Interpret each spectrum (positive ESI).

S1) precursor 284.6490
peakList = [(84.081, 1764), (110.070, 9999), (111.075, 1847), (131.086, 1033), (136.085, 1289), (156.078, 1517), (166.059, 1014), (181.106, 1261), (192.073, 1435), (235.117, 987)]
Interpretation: No confident match or formula. Retention time: 3.2 min.

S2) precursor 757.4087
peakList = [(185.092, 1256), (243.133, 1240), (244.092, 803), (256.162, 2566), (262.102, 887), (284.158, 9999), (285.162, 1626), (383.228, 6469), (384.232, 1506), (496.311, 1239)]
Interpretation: Formula C40H50F2N10O3 ([M+H]+), rings plus double bonds: 20. No structure assigned. Retention time: 3.7 min.
Peaks: 262.102: C18H13FN+; 244.092: C15H12F2N+; 185.092: C8H13N2O3+

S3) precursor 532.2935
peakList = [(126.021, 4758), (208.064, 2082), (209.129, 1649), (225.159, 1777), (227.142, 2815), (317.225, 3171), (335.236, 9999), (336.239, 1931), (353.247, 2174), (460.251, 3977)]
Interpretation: Ion C26H46NO8S+, likely [M+H]+ of C26H45NO8S; structure open. Class: Steroids and steroid derivatives. Retention time: 3.9 min.
Peaks: 460.251: C26H38NO4S+ loss of H8O4; 353.247: C24H33O2+ loss of C2H13NO6S; 335.236: C24H31O+ loss of C2H15NO7S; 317.225: C24H29+; 227.142: C16H19O+; 208.064: C7H14NO4S+
Structure candidates for C26H45NO8S [M+H]+, most likely first: CC(CCC(=O)NCCS(=O)(=O)O)C1CCC2(O)C3C(O)CC4CC(O)CC(O)C4(C)C3CCC12C (4%); CC(CCC(=O)NCCS(=O)(=O)O)C1CCC2C3C(O)C(O)C4CC(O)CCC4(C)C3CC(O)C12C (in silico) (3%); CC(CCC(=O)NCCS(=O)(=O)O)C1CCC2C3C(O)CC4CC(O)CC(O)C4(C)C3CC(O)C12C (in silico) (3%); not listed (90%)

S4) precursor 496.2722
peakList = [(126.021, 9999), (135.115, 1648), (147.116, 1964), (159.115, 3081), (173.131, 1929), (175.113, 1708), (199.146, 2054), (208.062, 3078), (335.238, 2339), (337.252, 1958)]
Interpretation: The ion is C26H42NO6S+. Class: Steroids and steroid derivatives. Retention time: 4.4 min.
Peaks: 337.252: C24H33O+ loss of C2H9NO5S; 335.238: C21H35OS+ loss of C5H7NO5; 147.116: C11H15+; 126.021: C2H8NO3S+

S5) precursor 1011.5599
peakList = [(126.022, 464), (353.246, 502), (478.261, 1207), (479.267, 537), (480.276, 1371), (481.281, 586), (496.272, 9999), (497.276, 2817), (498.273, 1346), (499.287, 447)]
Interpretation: Unassigned. Retention time: 4.4 min.

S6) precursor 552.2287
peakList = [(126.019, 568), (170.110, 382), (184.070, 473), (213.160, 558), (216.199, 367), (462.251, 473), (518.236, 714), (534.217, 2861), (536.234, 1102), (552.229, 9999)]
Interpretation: Level 4: C27H31FN7O3P | [M+H]+. Retention time: 4.4 min.

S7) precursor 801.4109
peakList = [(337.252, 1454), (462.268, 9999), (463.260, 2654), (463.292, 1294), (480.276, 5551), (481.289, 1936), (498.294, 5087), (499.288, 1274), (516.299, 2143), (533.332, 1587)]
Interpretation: Not annotated. Retention time: 4.6 min.

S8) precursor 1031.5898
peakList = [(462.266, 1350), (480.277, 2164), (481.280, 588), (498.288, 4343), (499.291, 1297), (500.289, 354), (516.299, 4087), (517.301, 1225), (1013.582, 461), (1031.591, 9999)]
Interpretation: Best ion formula, uncertain: C52H91N2O14S2+. Retention time: 4.6 min.
Peaks: 1031.591: precursor; 500.289: C22H46NO9S+; 480.277: C26H42NO5S+; 462.266: C26H40NO4S+

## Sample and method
Source: Mus musculus
Instrument: maXis
Study design: Mouse liver extracts from antibiotic-treated mice that were gavaged with bile acids (glycocholic, taurocholic and amino acid-conjugated cholic acids). The study looks at bile acid conjugates in the liver.
Run details: material: liver; treatment: antibiotics and bile acid gavage
Project: Antibiotic Mice Liver data
